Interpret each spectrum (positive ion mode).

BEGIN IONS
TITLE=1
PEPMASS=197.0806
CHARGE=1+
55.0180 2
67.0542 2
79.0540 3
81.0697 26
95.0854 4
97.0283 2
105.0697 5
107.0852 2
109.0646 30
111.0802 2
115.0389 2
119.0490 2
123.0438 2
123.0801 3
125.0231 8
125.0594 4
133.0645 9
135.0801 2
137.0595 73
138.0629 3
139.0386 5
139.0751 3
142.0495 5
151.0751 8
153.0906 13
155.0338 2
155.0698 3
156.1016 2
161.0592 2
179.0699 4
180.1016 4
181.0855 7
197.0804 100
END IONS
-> Ion C10H13O4+, likely [M+H]+ of C10H12O4; structure open. (p = 0.93). Retention 1.8 min.
Peak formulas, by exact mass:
81.0697: C6H9+ (C4H4O4 lost)
95.0854: C7H11+ (C3H2O4 lost)
105.0697: C8H9+ (C2H4O4 lost)
109.0646: C7H9O+ (C3H4O3 lost)
123.0801: C8H11O+ (C2H2O3 lost)
125.0231: C6H5O3+ (C4H8O lost)
125.0594: C7H9O2+ (C3H4O2 lost)
133.0645: C9H9O+ (CH2O2 + H2O lost)
137.0595: C8H9O2+ (C2H4O2 lost)
139.0386: C7H7O3+ (C3H6O lost)
139.0751: C8H11O2+ (C2H2O2 lost)
151.0751: C9H11O2+ (CH2O2 lost)
153.0906: C9H13O2+ (CO2 lost)
155.0698: C8H11O3+ (C2H2O lost)
179.0699: C10H11O3+ (H2O lost)
197.0804: precursor

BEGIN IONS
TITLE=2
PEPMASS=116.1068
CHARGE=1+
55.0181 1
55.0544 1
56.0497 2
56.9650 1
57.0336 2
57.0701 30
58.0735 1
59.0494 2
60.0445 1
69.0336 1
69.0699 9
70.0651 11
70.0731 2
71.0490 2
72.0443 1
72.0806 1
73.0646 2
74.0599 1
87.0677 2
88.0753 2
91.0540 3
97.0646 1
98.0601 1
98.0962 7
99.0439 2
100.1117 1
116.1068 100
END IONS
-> The ion is C6H14NO+. (p = 1.00). Retention 1.8 min.
Peak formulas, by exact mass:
56.0497: C3H6N+ (C3H8O lost)
57.0336: C3H5O+ (C3H9N lost)
57.0701: C4H9+ (C2H5NO lost)
59.0494: C3H7O+ (C3H7N lost)
69.0699: C5H9+ (CH5NO lost)
70.0651: C4H8N+ (C2H6O lost)
71.0490: C4H7O+ (C2H7N lost)
73.0646: C4H9O+ (C2H5N lost)
88.0753: C4H10NO+ (C2H4 lost)
98.0962: C6H12N+ (H2O lost)
116.1068: precursor

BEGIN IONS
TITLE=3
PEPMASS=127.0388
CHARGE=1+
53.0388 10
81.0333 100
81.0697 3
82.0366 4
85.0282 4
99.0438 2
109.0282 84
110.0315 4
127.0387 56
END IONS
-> The ion is C6H7O3+. (p = 1.00). Retention 1.7 min.
Peak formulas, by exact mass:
53.0388: C4H5+ (C2H2O3 lost)
81.0333: C5H5O+ (CH2O2 lost)
109.0282: C6H5O2+ (H2O lost)
127.0387: precursor

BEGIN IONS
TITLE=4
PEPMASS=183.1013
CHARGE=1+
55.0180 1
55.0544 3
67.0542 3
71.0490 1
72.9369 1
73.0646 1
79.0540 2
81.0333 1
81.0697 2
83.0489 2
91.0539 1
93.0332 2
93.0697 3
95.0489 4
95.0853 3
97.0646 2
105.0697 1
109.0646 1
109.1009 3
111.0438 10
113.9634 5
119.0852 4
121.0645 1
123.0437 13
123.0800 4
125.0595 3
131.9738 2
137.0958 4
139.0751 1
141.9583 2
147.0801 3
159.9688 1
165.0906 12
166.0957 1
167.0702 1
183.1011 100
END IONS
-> The ion is C10H15O3+. (p = 1.00). Retention 1.8 min.
Peak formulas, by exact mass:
55.0180: C3H3O+ (C7H12O2 lost)
55.0544: C4H7+ (C6H8O3 lost)
67.0542: C5H7+ (C5H8O3 lost)
71.0490: C4H7O+ (C6H8O2 lost)
73.0646: C4H9O+ (C6H6O2 lost)
79.0540: C6H7+ (C4H8O3 lost)
81.0333: C5H5O+ (C5H10O2 lost)
81.0697: C6H9+ (C4H6O3 lost)
83.0489: C5H7O+ (C5H8O2 lost)
91.0539: C7H7+ (C3H8O3 lost)
93.0332: C6H5O+ (C4H10O2 lost)
93.0697: C7H9+ (C3H6O3 lost)
95.0489: C6H7O+ (C4H8O2 lost)
95.0853: C7H11+ (C3H4O3 lost)
97.0646: C6H9O+ (C4H6O2 lost)
105.0697: C8H9+ (C2H6O3 lost)
109.0646: C7H9O+ (C3H6O2 lost)
109.1009: C8H13+ (C2H2O3 lost)
111.0438: C6H7O2+ (C4H8O lost)
119.0852: C9H11+ (CH2O2 + H2O lost)
121.0645: C8H9O+ (C2H6O2 lost)
123.0437: C7H7O2+ (C3H8O lost)
123.0800: C8H11O+ (C2H4O2 lost)
125.0595: C7H9O2+ (C3H6O lost)
137.0958: C9H13O+ (CH2O2 lost)
139.0751: C8H11O2+ (C2H4O lost)
147.0801: C10H11O+ (2 H2O lost)
165.0906: C10H13O2+ (H2O lost)
167.0702: C9H11O3+ (CH4 lost)
183.1011: precursor

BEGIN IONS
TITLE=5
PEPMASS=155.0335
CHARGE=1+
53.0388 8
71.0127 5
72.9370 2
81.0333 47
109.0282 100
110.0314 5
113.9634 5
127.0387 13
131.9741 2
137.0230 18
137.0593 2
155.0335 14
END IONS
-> The ion is C7H7O4+. (p = 1.00). Retention 1.9 min.
Peak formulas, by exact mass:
53.0388: C4H5+ (C3H2O4 lost)
71.0127: C3H3O2+ (C4H4O2 lost)
81.0333: C5H5O+ (C2H2O3 lost)
109.0282: C6H5O2+ (CH2O2 lost)
127.0387: C6H7O3+ (CO lost)
137.0230: C7H5O3+ (H2O lost)
155.0335: precursor

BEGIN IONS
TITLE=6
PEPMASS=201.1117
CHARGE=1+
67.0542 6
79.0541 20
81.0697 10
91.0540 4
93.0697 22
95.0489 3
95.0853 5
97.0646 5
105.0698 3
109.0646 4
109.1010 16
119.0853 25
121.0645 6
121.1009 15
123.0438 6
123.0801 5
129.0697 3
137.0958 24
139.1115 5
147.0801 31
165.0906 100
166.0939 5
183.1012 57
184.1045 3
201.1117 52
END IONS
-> Ion C10H17O4+, likely [M+H]+ of C10H16O4; structure open. (p = 0.93). Retention 1.7 min.
Peak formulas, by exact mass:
67.0542: C5H7+ (C5H10O4 lost)
79.0541: C6H7+ (C4H10O4 lost)
81.0697: C6H9+ (C4H8O4 lost)
91.0540: C7H7+ (C3H10O4 lost)
93.0697: C7H9+ (C3H8O4 lost)
95.0853: C7H11+ (C3H6O4 lost)
97.0646: C6H9O+ (C4H8O3 lost)
109.1010: C8H13+ (C2H4O4 lost)
119.0853: C9H11+ (CH6O4 lost)
121.0645: C8H9O+ (C2H8O3 lost)
121.1009: C9H13+ (CH4O4 lost)
123.0438: C7H7O2+ (C3H10O2 lost)
123.0801: C8H11O+ (C2H6O3 lost)
137.0958: C9H13O+ (CH2O2 + H2O lost)
139.1115: C9H15O+ (CH2O3 lost)
147.0801: C10H11O+ (3 H2O lost)
165.0906: C10H13O2+ (2 H2O lost)
183.1012: C10H15O3+ (H2O lost)
201.1117: precursor

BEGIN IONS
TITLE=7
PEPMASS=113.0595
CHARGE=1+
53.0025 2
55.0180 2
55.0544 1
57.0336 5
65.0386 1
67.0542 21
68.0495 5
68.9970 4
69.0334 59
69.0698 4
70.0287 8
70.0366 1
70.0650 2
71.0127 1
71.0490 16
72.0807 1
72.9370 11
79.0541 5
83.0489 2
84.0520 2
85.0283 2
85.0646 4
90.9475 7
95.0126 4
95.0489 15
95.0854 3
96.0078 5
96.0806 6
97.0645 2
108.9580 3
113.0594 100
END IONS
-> The ion is C6H9O2+. (p = 1.00). Retention 1.8 min.
Candidates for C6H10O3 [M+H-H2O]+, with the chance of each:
(Hydroxyethyl)methacrylate, C=C(C)C(=O)OCCO (14%)
something else (86%)
Peak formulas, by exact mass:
57.0336: C3H5O+ (C3H4O lost)
67.0542: C5H7+ (CH2O2 lost)
68.9970: C3HO2+ (C3H8 lost)
69.0334: C4H5O+ (C2H4O lost)
69.0698: C5H9+ (CO2 lost)
71.0490: C4H7O+ (C2H2O lost)
85.0283: C4H5O2+ (C2H4 lost)
85.0646: C5H9O+ (CO lost)
95.0489: C6H7O+ (H2O lost)
113.0594: precursor

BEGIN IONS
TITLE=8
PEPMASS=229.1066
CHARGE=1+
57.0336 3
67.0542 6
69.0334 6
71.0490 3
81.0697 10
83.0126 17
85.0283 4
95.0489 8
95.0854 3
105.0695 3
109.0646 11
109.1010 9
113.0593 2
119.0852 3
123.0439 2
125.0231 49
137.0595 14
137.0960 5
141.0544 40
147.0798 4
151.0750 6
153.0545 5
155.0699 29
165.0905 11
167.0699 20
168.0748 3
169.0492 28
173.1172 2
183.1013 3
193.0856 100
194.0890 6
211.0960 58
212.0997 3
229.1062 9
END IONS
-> The ion is C11H17O5+. Class: Pyrans. (p = 1.00). Retention 1.8 min.
Peak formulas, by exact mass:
67.0542: C5H7+ (C6H10O5 lost)
69.0334: C4H5O+ (C7H12O4 lost)
81.0697: C6H9+ (C5H8O5 lost)
83.0126: C4H3O2+ (C7H14O3 lost)
95.0489: C6H7O+ (C5H10O4 lost)
109.0646: C7H9O+ (C4H8O4 lost)
109.1010: C8H13+ (C3H4O5 lost)
125.0231: C6H5O3+ (C5H12O2 lost)
137.0595: C8H9O2+ (C3H8O3 lost)
137.0960: C9H13O+ (C2H4O4 lost)
141.0544: C7H9O3+ (C4H8O2 lost)
151.0750: C9H11O2+ (C2H6O3 lost)
153.0545: C8H9O3+ (C3H8O2 lost)
155.0699: C8H11O3+ (C3H6O2 lost)
165.0905: C10H13O2+ (CH2O2 + H2O lost)
167.0699: C9H11O3+ (C2H6O2 lost)
169.0492: C8H9O4+ (C3H8O lost)
193.0856: C11H13O3+ (2 H2O lost)
211.0960: C11H15O4+ (H2O lost)
229.1062: precursor

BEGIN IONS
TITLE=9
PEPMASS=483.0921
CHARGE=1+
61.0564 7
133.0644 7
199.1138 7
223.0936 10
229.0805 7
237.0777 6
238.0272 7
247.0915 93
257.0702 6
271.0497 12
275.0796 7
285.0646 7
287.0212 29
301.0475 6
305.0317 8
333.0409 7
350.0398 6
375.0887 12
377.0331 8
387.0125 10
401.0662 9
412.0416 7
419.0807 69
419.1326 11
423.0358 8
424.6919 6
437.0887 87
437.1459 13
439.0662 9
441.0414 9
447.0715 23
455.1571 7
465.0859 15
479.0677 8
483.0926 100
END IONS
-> No annotation. Retention 1.8 min.

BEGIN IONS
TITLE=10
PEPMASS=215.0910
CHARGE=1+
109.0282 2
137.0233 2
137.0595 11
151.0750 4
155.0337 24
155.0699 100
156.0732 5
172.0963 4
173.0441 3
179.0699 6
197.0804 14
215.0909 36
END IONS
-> The ion is C10H15O5+. (p = 0.99). Retention 1.7 min.
Peak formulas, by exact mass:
137.0595: C8H9O2+ (C2H6O3 lost)
151.0750: C9H11O2+ (CH2O2 + H2O lost)
155.0337: C7H7O4+ (C3H8O lost)
155.0699: C8H11O3+ (C2H4O2 lost)
179.0699: C10H11O3+ (2 H2O lost)
197.0804: C10H13O4+ (H2O lost)
215.0909: precursor

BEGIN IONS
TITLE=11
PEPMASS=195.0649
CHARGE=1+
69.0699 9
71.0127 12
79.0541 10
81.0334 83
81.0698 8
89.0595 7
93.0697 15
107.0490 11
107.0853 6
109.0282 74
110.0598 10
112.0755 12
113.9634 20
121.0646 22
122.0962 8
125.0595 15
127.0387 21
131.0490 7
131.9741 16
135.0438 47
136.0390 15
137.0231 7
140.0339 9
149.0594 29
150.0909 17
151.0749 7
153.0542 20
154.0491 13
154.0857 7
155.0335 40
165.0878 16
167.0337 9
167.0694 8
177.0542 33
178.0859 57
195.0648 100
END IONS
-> The ion is C10H11O4+. (p = 1.00). Retention 1.9 min.
Peak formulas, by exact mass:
71.0127: C3H3O2+ (C7H8O2 lost)
79.0541: C6H7+ (C4H4O4 lost)
81.0334: C5H5O+ (C5H6O3 lost)
81.0698: C6H9+ (C4H2O4 lost)
93.0697: C7H9+ (C3H2O4 lost)
107.0490: C7H7O+ (C3H4O3 lost)
107.0853: C8H11+ (C2O4 lost)
109.0282: C6H5O2+ (C4H6O2 lost)
121.0646: C8H9O+ (C2H2O3 lost)
125.0595: C7H9O2+ (C3H2O2 lost)
127.0387: C6H7O3+ (C4H4O lost)
131.0490: C9H7O+ (CH2O2 + H2O lost)
135.0438: C8H7O2+ (C2H4O2 lost)
137.0231: C7H5O3+ (C3H6O lost)
149.0594: C9H9O2+ (CH2O2 lost)
151.0749: C9H11O2+ (CO2 lost)
153.0542: C8H9O3+ (C2H2O lost)
155.0335: C7H7O4+ (C3H4 lost)
167.0337: C8H7O4+ (C2H4 lost)
167.0694: C9H11O3+ (CO lost)
177.0542: C10H9O3+ (H2O lost)
195.0648: precursor

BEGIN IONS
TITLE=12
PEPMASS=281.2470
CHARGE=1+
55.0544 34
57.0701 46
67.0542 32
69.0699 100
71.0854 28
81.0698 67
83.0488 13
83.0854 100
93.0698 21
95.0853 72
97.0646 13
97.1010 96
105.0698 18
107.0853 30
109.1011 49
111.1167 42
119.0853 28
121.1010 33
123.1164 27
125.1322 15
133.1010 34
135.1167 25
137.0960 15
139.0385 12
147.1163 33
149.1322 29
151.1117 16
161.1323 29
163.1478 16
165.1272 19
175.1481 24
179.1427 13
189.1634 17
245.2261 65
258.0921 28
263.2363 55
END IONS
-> The ion is C18H33O2+. Class: Fatty Acyls. (p = 1.00). Retention 1.8 min.
Peak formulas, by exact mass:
55.0544: C4H7+
57.0701: C4H9+
67.0542: C5H7+
69.0699: C5H9+
71.0854: C5H11+
81.0698: C6H9+
83.0488: C5H7O+ (C13H26O lost)
83.0854: C6H11+ (C12H22O2 lost)
93.0698: C7H9+ (C11H24O2 lost)
95.0853: C7H11+ (C11H22O2 lost)
97.0646: C6H9O+ (C12H24O lost)
97.1010: C7H13+ (C11H20O2 lost)
105.0698: C8H9+ (C10H24O2 lost)
107.0853: C8H11+ (C10H22O2 lost)
109.1011: C8H13+ (C10H20O2 lost)
111.1167: C8H15+ (C10H18O2 lost)
119.0853: C9H11+ (C9H22O2 lost)
121.1010: C9H13+ (C9H20O2 lost)
123.1164: C9H15+ (C9H18O2 lost)
125.1322: C9H17+ (C9H16O2 lost)
133.1010: C10H13+ (C8H20O2 lost)
135.1167: C10H15+ (C8H18O2 lost)
137.0960: C9H13O+ (C9H20O lost)
147.1163: C11H15+ (C7H18O2 lost)
149.1322: C11H17+ (C7H16O2 lost)
151.1117: C10H15O+ (C8H18O lost)
163.1478: C12H19+ (C6H14O2 lost)
165.1272: C11H17O+ (C7H16O lost)
179.1427: C12H19O+ (C6H14O lost)
245.2261: C18H29+ (2 H2O lost)
263.2363: C18H31O+ (H2O lost)

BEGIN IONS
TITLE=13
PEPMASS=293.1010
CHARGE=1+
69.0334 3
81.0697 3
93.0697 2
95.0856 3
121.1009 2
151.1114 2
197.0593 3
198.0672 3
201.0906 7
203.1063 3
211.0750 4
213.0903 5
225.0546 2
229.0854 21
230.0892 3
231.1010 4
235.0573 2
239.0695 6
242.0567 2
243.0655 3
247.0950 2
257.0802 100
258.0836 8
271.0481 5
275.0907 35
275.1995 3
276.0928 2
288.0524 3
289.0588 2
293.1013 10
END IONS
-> [M+H]+ of C15H16O6. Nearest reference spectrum Altenuene, COc1cc(O)c2c(c1)C1=CC(O)C(O)CC1(C)OC2=O; the fit is partial, so an isomer is as likely. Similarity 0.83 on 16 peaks. Retention 1.9 min.
Peak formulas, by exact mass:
197.0593: C13H9O2+ (C2H8O4 lost)
201.0906: C13H13O2+ (C2H4O4 lost)
203.1063: C13H15O2+ (C2H2O4 lost)
211.0750: C14H11O2+ (CH6O4 lost)
213.0903: C14H13O2+ (CH4O4 lost)
225.0546: C14H9O3+ (CH8O3 lost)
229.0854: C14H13O3+ (CH2O2 + H2O lost)
231.1010: C14H15O3+ (CH2O3 lost)
239.0695: C15H11O3+ (3 H2O lost)
247.0950: C14H15O4+ (CH2O2 lost)
257.0802: C15H13O4+ (2 H2O lost)
275.0907: C15H15O5+ (H2O lost)
293.1013: precursor

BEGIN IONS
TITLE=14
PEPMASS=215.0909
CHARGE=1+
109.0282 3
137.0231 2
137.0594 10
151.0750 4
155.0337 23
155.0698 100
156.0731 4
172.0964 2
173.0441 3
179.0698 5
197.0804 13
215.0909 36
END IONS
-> Ion C10H15O5+, likely [M+H]+ of C10H14O5; structure open. (p = 0.92). Retention 1.9 min.
Peak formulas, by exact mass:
137.0594: C8H9O2+ (C2H6O3 lost)
155.0337: C7H7O4+ (C3H8O lost)
155.0698: C8H11O3+ (C2H4O2 lost)
179.0698: C10H11O3+ (2 H2O lost)
197.0804: C10H13O4+ (H2O lost)
215.0909: precursor

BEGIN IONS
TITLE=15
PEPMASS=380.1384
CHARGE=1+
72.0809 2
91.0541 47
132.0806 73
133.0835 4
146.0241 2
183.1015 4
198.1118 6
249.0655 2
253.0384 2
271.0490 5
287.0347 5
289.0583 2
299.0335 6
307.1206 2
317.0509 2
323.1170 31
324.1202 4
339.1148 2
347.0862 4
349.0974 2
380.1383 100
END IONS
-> Formula C24H17N3O2, ion [M+H]+. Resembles Benzomalvin B (CN1C(=O)c2ccccc2-n2c(nc3ccccc3c2=O)C1=Cc1ccccc1) but not peak for peak; possibly an isomer. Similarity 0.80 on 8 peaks. Retention 1.8 min.
Peak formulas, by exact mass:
91.0541: C7H7+
132.0806: C9H10N+
249.0655: C15H9N2O2+ (C9H9N lost)
323.1170: C22H15N2O+ (C2H3NO lost)
349.0974: C23H13N2O2+ (CH5N lost)
380.1383: precursor

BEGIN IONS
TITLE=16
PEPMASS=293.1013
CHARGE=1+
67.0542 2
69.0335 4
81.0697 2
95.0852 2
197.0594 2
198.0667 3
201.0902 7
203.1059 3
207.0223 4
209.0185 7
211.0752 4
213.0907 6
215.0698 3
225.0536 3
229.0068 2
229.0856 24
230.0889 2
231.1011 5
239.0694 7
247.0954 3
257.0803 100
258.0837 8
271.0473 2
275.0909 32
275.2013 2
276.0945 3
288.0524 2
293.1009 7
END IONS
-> Tentative: Altenuene (C15H16O6, [M+H]+), COc1cc(O)c2c(c1)C1=CC(O)C(O)CC1(C)OC2=O, or a close isomer. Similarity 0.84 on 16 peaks. Retention 1.7 min.
Peak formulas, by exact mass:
69.0335: C4H5O+
197.0594: C13H9O2+ (C2H8O4 lost)
201.0902: C13H13O2+ (C2H4O4 lost)
203.1059: C13H15O2+ (C2H2O4 lost)
211.0752: C14H11O2+ (CH6O4 lost)
213.0907: C14H13O2+ (CH4O4 lost)
215.0698: C13H11O3+ (C2H6O3 lost)
225.0536: C14H9O3+ (CH8O3 lost)
229.0856: C14H13O3+ (CH2O2 + H2O lost)
231.1011: C14H15O3+ (CH2O3 lost)
239.0694: C15H11O3+ (3 H2O lost)
257.0803: C15H13O4+ (2 H2O lost)
275.0909: C15H15O5+ (H2O lost)
293.1009: precursor

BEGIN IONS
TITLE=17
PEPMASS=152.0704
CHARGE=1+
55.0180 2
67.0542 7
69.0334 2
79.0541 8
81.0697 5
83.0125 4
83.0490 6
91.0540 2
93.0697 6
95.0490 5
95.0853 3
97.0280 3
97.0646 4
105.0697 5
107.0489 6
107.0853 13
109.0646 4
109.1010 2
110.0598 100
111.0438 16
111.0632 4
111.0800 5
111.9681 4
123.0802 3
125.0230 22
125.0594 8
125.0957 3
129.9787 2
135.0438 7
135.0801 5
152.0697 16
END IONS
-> The ion is C8H10NO2+. (p = 1.00). Retention 1.8 min.
Peak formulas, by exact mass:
67.0542: C5H7+ (C3H3NO2 lost)
79.0541: C6H7+ (C2H3NO2 lost)
81.0697: C6H9+ (C2HNO2 lost)
83.0125: C4H3O2+ (C4H7N lost)
83.0490: C5H7O+ (C3H3NO lost)
93.0697: C7H9+ (CHNO2 lost)
95.0490: C6H7O+ (C2H3NO lost)
107.0489: C7H7O+ (CH3NO lost)
110.0598: C6H8NO+ (C2H2O lost)
111.0438: C6H7O2+ (C2H3N lost)
125.0594: C7H9O2+ (HCN lost)
135.0438: C8H7O2+ (NH3 lost)
152.0697: precursor

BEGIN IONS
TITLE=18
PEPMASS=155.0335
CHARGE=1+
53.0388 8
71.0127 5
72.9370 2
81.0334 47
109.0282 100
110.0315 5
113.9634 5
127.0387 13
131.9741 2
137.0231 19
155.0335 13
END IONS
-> The ion is C7H7O4+. (p = 1.00). Retention 1.7 min.
Peak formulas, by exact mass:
53.0388: C4H5+ (C3H2O4 lost)
71.0127: C3H3O2+ (C4H4O2 lost)
81.0334: C5H5O+ (C2H2O3 lost)
109.0282: C6H5O2+ (CH2O2 lost)
127.0387: C6H7O3+ (CO lost)
137.0231: C7H5O3+ (H2O lost)
155.0335: precursor

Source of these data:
Sample origin: Alternaria
Acquired on: Q Exactive
Extract: ethyl acetate
Time: 3 weeks
Method: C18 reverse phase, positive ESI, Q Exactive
Material: fungal culture extract
Dataset: Chemical and Genetic Fungal Diversity
